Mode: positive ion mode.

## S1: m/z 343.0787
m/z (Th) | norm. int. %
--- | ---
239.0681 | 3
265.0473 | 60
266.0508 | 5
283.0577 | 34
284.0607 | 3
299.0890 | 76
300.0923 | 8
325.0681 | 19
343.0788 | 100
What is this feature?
Likely formula C16H16O7 ([M+Na]+, ion C16H16NaO7+). Estimated probability 0.96. Observed at 4.2 min.
Peaks: 343.0788 C16H16NaO7+ (precursor); 325.0681 C16H14NaO6+; 299.0890 C15H16NaO5+; 283.0577 C14H12NaO5+; 265.0473 C14H10NaO4+; 239.0681 C13H12NaO3+

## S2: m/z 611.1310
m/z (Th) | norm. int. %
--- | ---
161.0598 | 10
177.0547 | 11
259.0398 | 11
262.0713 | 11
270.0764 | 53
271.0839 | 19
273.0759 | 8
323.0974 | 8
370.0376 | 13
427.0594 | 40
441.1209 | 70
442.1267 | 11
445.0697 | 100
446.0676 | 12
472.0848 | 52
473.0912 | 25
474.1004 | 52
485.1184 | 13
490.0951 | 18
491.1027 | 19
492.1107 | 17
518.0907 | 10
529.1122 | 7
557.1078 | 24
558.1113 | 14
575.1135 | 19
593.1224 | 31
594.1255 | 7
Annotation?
Unknown. Observed at 4.3 min.

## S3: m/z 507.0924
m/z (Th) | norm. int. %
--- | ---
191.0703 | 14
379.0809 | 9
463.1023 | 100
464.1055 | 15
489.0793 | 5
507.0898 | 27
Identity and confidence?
Best ion formula, uncertain: C26H19O11+. Estimated probability 0.68. Observed at 4.2 min.
Peaks: 507.0898 C26H19O11+ (precursor); 463.1023 C25H19O9+; 379.0809 C21H15O7+; 191.0703 C11H11O3+

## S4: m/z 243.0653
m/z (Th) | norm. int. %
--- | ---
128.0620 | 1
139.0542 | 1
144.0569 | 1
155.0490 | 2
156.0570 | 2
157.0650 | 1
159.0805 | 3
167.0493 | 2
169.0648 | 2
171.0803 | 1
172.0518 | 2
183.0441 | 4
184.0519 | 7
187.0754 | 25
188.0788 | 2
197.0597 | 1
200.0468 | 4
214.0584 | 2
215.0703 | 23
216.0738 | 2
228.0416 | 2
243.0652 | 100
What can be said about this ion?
Composition C14H11O4+; not identified further. Estimated probability 1.00. Observed at 4.2 min.
Peaks: 243.0652 C14H11O4+ (precursor); 215.0703 C13H11O3+; 200.0468 C12H8O3+•; 197.0597 C13H9O2+; 187.0754 C12H11O2+; 184.0519 C12H8O2+•; 183.0441 C12H7O2+; 171.0803 C12H11O+; 169.0648 C12H9O+; 167.0493 C12H7O+; 159.0805 C11H11O+; 157.0650 C11H9O+; 155.0490 C11H7O+; 139.0542 C11H7+

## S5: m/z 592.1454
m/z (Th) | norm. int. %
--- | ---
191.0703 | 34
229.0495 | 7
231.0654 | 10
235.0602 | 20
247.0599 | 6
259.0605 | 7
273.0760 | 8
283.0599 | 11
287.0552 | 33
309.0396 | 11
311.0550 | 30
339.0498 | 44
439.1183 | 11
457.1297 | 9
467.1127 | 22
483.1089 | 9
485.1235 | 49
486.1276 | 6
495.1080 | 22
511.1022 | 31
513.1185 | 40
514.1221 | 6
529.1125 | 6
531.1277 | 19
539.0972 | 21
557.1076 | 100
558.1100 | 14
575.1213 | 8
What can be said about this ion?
Likely formula C30H22O12 ([M+NH4]+, ion C30H26NO12+). Estimated probability 0.98. Observed at 4.2 min.
Peaks: 557.1076 C30H21O11+; 539.0972 C30H19O10+; 531.1277 C29H23O10+; 529.1125 C29H21O10+; 513.1185 C29H21O9+; 511.1022 C29H19O9+; 495.1080 C29H19O8+; 485.1235 C28H21O8+; 483.1089 C28H19O8+; 467.1127 C28H19O7+; 457.1297 C27H21O7+; 439.1183 C27H19O6+; 339.0498 C18H11O7+; 311.0550 C17H11O6+; 309.0396 C17H9O6+; 287.0552 C15H11O6+; 283.0599 C16H11O5+; 273.0760 C15H13O5+; 259.0605 C14H11O5+; 247.0599 C13H11O5+; 235.0602 C12H11O5+; 231.0654 C13H11O4+; 229.0495 C13H9O4+; 191.0703 C11H11O3+

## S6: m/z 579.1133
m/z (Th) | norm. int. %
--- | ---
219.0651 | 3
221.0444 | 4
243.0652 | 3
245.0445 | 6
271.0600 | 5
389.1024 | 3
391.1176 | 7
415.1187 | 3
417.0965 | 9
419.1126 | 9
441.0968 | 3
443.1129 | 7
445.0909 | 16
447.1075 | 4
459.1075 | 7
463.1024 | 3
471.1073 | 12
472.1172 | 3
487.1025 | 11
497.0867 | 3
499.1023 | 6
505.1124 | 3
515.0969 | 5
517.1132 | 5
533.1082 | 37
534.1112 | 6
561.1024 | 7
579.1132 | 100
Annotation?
Composition C29H23O13+; not identified further. Estimated probability 0.99. Observed at 4.3 min.
Peaks: 579.1132 C29H23O13+ (precursor); 561.1024 C29H21O12+; 533.1082 C28H21O11+; 517.1132 C28H21O10+; 515.0969 C28H19O10+; 505.1124 C27H21O10+; 499.1023 C28H19O9+; 497.0867 C28H17O9+; 487.1025 C27H19O9+; 471.1073 C27H19O8+; 463.1024 C25H19O9+; 459.1075 C26H19O8+; 447.1075 C25H19O8+; 445.0909 C25H17O8+; 443.1129 C26H19O7+; 441.0968 C26H17O7+; 419.1126 C24H19O7+; 417.0965 C24H17O7+; 415.1187 C25H19O6+; 391.1176 C23H19O6+; 389.1024 C23H17O6+; 271.0600 C15H11O5+; 245.0445 C13H9O5+; 243.0652 C14H11O4+; 221.0444 C11H9O5+; 219.0651 C12H11O4+

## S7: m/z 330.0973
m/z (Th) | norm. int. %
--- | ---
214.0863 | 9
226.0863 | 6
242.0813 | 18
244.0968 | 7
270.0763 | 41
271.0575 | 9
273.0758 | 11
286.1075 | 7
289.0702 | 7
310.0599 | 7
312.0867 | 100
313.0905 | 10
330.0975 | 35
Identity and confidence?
Composition C17H16NO6+; not identified further. Estimated probability 1.00. Observed at 4.2 min.
Peaks: 330.0975 C17H16NO6+ (precursor); 312.0867 C17H14NO5+; 289.0702 C15H13O6+; 286.1075 C16H16NO4+; 273.0758 C15H13O5+; 270.0763 C15H12NO4+; 244.0968 C14H14NO3+; 242.0813 C14H12NO3+; 226.0863 C14H12NO2+; 214.0863 C13H12NO2+

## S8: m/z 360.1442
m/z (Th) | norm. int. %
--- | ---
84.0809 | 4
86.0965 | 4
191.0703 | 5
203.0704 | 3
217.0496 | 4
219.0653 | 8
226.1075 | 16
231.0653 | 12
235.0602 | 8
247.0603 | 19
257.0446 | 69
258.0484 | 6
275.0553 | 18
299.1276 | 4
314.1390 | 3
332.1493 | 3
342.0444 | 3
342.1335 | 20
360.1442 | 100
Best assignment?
Likely formula C19H21NO6 ([M+H]+, ion C19H22NO6+). Estimated probability 0.82. Observed at 4.2 min.
Peaks: 360.1442 C19H22NO6+ (precursor); 342.1335 C19H20NO5+; 332.1493 C18H22NO5+; 314.1390 C18H20NO4+; 299.1276 C18H19O4+; 275.0553 C14H11O6+; 257.0446 C14H9O5+; 247.0603 C13H11O5+; 235.0602 C12H11O5+; 231.0653 C13H11O4+; 226.1075 C11H16NO4+; 219.0653 C12H11O4+; 217.0496 C12H9O4+; 203.0704 C12H11O3+; 191.0703 C11H11O3+; 86.0965 C5H12N+; 84.0809 C5H10N+

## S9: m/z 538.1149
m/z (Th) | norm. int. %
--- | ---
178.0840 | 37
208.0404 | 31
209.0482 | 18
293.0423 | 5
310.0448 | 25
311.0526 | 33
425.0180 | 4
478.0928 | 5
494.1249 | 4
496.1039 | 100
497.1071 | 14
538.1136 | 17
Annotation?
Unassigned. Observed at 4.2 min.

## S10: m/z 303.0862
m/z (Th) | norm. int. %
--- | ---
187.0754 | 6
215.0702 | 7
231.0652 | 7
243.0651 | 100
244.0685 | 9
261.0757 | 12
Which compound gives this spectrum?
Composition C16H15O6+; not identified further. Estimated probability 1.00. Observed at 4.2 min.
Peaks: 261.0757 C14H13O5+; 243.0651 C14H11O4+; 231.0652 C13H11O4+; 215.0702 C13H11O3+; 187.0754 C12H11O2+

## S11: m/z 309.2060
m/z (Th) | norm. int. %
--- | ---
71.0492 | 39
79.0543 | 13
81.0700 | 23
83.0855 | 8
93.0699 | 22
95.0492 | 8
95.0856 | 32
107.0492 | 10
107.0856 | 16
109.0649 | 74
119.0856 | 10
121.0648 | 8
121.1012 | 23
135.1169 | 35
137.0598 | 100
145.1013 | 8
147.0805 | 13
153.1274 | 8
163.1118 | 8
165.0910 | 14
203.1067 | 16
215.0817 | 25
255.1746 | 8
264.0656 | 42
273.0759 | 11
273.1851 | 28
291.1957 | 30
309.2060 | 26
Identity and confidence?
Composition C18H29O4+; not identified further. Estimated probability 0.99. Observed at 4.2 min.
Peaks: 309.2060 C18H29O4+ (precursor); 291.1957 C18H27O3+; 273.1851 C18H25O2+; 255.1746 C18H23O+; 165.0910 C10H13O2+; 163.1118 C11H15O+; 153.1274 C10H17O+; 147.0805 C10H11O+; 145.1013 C11H13+; 137.0598 C8H9O2+; 135.1169 C10H15+; 121.1012 C9H13+; 121.0648 C8H9O+; 119.0856 C9H11+; 109.0649 C7H9O+; 107.0856 C8H11+; 107.0492 C7H7O+; 95.0856 C7H11+; 95.0492 C6H7O+; 93.0699 C7H9+; 83.0855 C6H11+; 81.0700 C6H9+; 79.0543 C6H7+; 71.0492 C4H7O+

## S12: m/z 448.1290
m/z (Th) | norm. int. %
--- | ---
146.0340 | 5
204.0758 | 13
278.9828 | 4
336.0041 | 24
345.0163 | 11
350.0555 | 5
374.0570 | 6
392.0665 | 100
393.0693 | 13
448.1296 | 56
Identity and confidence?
Unassigned. Observed at 4.2 min.

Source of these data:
Organism or sample type: Alternaria
Acquired on: Q Exactive
Preparation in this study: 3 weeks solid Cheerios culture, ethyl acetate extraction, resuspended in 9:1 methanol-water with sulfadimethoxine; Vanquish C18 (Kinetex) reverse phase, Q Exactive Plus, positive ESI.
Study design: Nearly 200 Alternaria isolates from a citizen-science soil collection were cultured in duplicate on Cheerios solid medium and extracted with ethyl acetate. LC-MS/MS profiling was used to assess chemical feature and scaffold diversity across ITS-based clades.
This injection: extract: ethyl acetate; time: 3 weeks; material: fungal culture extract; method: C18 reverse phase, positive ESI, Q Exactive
Study: Chemical and Genetic Fungal Diversity
MassIVE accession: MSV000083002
